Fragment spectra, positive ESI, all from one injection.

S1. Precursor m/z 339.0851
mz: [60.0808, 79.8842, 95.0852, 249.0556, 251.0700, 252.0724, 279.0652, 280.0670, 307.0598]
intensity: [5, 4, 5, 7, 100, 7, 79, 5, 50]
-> Likely formula C19H14O6 ([M+H]+, ion C19H15O6+). Estimated probability 0.91. tR 677 s.
Ranked candidates for C19H14O6 [M+H]+: COC1(Cc2ccc3c(c2)OCO3)Oc2c(ccc3occc23)C1=O 0.15; COC(=O)C(=C1OC(=O)C(c2ccc(O)cc2)=C1O)c1ccccc1 0.03; not listed 0.82

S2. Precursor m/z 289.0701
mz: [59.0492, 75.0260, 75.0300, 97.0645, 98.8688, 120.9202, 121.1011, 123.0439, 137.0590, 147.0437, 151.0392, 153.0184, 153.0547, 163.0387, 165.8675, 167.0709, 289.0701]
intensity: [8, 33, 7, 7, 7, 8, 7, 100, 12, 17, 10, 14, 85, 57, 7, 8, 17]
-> Likely formula C15H12O6 ([M+H]+, ion C15H13O6+). Estimated probability 0.95. tR 677 s.
Ranked candidates for C15H12O6 [M+H]+: O=C1c2cc(O)cc(O)c2OCC1c1ccc(O)c(O)c1 0.17; Oc1ccc2c(c1)OC1c3cc(O)c(O)cc3OC2C1O 0.10; Oc1ccc2c(c1)OC1c3c(O)cc(O)cc3OC2C1O 0.09; Eriodictyol, O=C1CC(c2ccc(O)c(O)c2)Oc2cc(O)cc(O)c21 0.04; not listed 0.60

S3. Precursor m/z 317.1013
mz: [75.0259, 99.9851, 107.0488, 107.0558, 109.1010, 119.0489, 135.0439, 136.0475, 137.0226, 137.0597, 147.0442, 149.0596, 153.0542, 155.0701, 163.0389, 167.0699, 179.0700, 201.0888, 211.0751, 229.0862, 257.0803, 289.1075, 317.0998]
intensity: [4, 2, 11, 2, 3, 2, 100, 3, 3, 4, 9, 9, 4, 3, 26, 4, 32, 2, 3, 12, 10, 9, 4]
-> Likely formula C17H16O6 ([M+H]+, ion C17H17O6+). Estimated probability 0.93. tR 697 s.
Ranked candidates for C17H16O6 [M+H]+: COc1cc(C2COc3cc(O)ccc3C2=O)cc(OC)c1O 0.10; violanone, COc1ccc(C2COc3cc(O)ccc3C2=O)c(OC)c1O 0.09; COc1cc(C2COc3cc(O)ccc3C2=O)cc(O)c1OC (in silico) 0.08; not listed 0.73

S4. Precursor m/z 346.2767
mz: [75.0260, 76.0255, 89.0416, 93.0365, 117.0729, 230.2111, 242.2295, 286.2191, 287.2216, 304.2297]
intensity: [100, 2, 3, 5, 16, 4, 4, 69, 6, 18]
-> Formula only (level 4): C19H39NO2S, [M+H]+. tR 679 s.

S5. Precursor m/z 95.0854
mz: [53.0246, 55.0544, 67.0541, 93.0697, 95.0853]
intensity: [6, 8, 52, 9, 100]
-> The ion is C7H11+. Estimated probability 0.99. tR 687 s.

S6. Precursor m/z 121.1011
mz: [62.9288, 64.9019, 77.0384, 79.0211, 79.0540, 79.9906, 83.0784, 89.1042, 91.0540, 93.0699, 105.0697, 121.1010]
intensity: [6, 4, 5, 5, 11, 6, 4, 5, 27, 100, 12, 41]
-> The ion is C9H13+. Estimated probability 1.00. tR 672 s.

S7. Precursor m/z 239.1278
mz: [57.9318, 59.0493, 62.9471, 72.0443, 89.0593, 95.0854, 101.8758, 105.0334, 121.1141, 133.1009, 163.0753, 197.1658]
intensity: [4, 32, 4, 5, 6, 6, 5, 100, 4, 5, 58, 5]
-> Likely formula C13H18O4 ([M+H]+, ion C13H19O4+). Estimated probability 0.97. tR 678 s.
Ranked candidates for C13H18O4 [M+H]+: 2-[2-(2-methoxyethoxy)ethoxy]-1-phenylethanone, COCCOCCOCC(=O)c1ccccc1 0.14; 1-(2-hydroxypropoxy)propan-2-yl benzoate, CC(O)COCC(C)OC(=O)c1ccccc1 0.09; not listed 0.77

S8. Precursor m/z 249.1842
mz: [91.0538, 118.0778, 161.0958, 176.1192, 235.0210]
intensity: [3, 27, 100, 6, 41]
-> The ion is C16H25O2+. May be an in-source fragment. Estimated probability 0.97. tR 690 s.

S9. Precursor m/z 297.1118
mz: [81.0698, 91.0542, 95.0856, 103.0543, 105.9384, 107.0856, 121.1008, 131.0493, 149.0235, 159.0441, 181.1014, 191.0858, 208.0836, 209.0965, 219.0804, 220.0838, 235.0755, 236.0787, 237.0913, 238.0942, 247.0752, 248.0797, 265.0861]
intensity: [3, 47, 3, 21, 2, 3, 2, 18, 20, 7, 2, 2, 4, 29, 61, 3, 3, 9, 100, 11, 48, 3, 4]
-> The ion is C18H17O4+. Estimated probability 1.00. tR 675 s.

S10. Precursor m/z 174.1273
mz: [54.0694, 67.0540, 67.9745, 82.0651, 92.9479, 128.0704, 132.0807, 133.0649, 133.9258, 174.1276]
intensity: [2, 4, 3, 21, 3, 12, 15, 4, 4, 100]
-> The ion is C12H16N+. Estimated probability 0.99. tR 674 s.

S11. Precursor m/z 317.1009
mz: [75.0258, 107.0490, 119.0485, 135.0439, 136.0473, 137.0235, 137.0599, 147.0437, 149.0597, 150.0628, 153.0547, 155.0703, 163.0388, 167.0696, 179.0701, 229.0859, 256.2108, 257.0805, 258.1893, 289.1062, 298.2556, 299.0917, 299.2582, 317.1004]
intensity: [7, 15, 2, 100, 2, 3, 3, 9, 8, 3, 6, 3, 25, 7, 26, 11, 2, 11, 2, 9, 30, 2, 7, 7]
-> Likely formula C17H16O6 ([M+H]+, ion C17H17O6+). Estimated probability 0.91. tR 680 s.
Ranked candidates for C17H16O6 [M+H]+: COc1cc(C2COc3cc(O)ccc3C2=O)cc(OC)c1O 0.10; violanone, COc1ccc(C2COc3cc(O)ccc3C2=O)c(OC)c1O 0.09; COc1cc(C2COc3cc(O)ccc3C2=O)cc(O)c1OC (in silico) 0.08; not listed 0.73

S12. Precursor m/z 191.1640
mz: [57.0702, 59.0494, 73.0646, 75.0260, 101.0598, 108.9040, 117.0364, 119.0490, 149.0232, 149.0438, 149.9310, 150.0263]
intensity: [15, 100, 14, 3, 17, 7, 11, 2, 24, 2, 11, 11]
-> Likely formula C10H22O3 ([M+H]+, ion C10H23O3+). Likely class: Organooxygen compounds. Estimated probability 0.97. tR 679 s.
Ranked candidates for C10H22O3 [M+H]+: 1-(1-butoxypropan-2-yloxy)propan-2-ol, CCCCOCC(C)OCC(C)O 0.17; 3-(3-butoxypropoxy)propan-1-ol, CCCCOCCCOCCCO (in silico) 0.03; not listed 0.80

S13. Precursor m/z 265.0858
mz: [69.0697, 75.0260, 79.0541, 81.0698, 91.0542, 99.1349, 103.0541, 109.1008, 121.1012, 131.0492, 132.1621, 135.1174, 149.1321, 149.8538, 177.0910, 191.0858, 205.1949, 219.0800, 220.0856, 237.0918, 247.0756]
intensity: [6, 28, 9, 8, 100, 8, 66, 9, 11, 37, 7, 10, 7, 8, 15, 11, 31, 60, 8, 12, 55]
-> The ion is C17H13O3+. Estimated probability 1.00. tR 675 s.

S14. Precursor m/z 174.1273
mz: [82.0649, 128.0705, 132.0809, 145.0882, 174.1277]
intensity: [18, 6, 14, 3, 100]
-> The ion is C12H16N+. Estimated probability 0.99. tR 685 s.

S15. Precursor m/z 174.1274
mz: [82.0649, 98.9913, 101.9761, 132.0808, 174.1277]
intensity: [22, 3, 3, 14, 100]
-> Likely formula C12H15N ([M+H]+, ion C12H16N+). Estimated probability 0.91. tR 696 s.
Ranked candidates for C12H15N [M+H]+: 6-(3-methylphenyl)-2,3,4,5-tetrahydropyridine, Cc1cccc(C2=NCCCC2)c1 0.10; 4-methyl-2,6-bis(prop-2-enylidene)-3H-pyridine, C=CC=C1C=C(C)CC(=CC=C)N1 0.05; 5-benzyl-4-methyl-3,4-dihydro-2H-pyrrole, CC1CCN=C1Cc1ccccc1 0.04; not listed 0.81

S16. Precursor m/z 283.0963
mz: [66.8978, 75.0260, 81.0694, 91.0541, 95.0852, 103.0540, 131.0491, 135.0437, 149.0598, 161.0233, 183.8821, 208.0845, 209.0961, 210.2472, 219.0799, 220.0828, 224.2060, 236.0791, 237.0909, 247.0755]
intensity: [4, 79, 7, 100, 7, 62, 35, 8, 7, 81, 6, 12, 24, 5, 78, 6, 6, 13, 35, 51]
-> Likely formula C17H14O4 ([M+H]+, ion C17H15O4+). Estimated probability 0.98. tR 681 s.
Ranked candidates for C17H14O4 [M+H]+: Castillene E, O=C(c1ccc2occc2c1O)C(O)Cc1ccccc1 0.31; O=C(c1ccc2occc2c1O)C(CO)c1ccccc1 (in silico) 0.04; not listed 0.65

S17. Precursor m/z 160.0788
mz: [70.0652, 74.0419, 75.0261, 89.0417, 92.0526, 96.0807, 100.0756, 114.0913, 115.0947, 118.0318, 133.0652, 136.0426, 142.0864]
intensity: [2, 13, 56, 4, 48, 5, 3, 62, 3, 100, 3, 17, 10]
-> Tentative composition C7H14NOS+. Estimated probability 0.57. tR 681 s.

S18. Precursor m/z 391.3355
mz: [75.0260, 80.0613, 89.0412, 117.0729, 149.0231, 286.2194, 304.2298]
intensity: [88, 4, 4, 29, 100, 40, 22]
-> No confident match or formula. tR 698 s.

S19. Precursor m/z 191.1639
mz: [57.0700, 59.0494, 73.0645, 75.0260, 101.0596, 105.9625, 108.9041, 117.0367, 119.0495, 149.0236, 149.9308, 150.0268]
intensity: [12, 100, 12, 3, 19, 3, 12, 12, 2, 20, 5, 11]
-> Likely formula C10H22O3 ([M+H]+, ion C10H23O3+). Likely class: Organooxygen compounds. Estimated probability 0.97. tR 690 s.
Ranked candidates for C10H22O3 [M+H]+: 1-(1-butoxypropan-2-yloxy)propan-2-ol, CCCCOCC(C)OCC(C)O 0.17; 3-(3-butoxypropoxy)propan-1-ol, CCCCOCCCOCCCO (in silico) 0.03; not listed 0.80

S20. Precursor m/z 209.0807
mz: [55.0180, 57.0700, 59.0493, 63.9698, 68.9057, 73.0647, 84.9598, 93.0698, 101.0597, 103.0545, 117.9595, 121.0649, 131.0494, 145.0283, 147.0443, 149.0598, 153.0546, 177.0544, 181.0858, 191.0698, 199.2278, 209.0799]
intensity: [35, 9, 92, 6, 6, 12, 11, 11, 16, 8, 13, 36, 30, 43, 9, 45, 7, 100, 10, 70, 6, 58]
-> The ion is C11H13O4+. Estimated probability 1.00. tR 683 s.
Ranked candidates for C11H12O4 [M+H]+: Sinapaldehyde, COc1cc(C=CC=O)cc(OC)c1O 0.19; Methyl ferulate, COC(=O)C=Cc1ccc(O)c(OC)c1 0.06; not listed 0.75

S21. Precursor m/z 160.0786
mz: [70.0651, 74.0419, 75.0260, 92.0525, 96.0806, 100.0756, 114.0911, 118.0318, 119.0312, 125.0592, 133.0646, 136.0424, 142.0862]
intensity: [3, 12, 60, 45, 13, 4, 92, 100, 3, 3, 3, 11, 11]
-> Tentative composition C7H14NOS+. Estimated probability 0.57. tR 692 s.

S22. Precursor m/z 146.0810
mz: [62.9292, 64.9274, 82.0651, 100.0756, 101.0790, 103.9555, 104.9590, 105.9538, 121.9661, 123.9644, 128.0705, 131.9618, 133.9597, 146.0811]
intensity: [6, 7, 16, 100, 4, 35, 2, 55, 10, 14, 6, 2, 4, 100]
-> Likely formula C6H11NO3 ([M+H]+, ion C6H12NO3+). Likely class: Carboxylic acids and derivatives. Estimated probability 0.96. tR 678 s.
Ranked candidates for C6H11NO3 [M+H]+: CN1CC(O)CC1C(=O)O 0.04; O=C(O)C1CCC(O)CN1 0.04; O=C(O)C1CC(O)CCN1 0.03; not listed 0.89

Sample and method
Listed for the study as a whole: Bacteria, Fungi
MS platform: Q Exactive Plus
Preparation in this study: Wood shavings (20 mg) extracted in 50/50 methanol/water overnight; swabs extracted in ethanol; dried and reconstituted in 5% acetonitrile/water with 0.1% formic acid; reverse phase LC-MS/MS on Q Exactive Plus.
Study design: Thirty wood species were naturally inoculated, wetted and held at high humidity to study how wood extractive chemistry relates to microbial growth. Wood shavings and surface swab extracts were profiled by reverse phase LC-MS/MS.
Extract: 50% methanol soak
Method: reverse phase LC-MS/MS, Q Exactive Plus
Material: wood shavings extract
Study: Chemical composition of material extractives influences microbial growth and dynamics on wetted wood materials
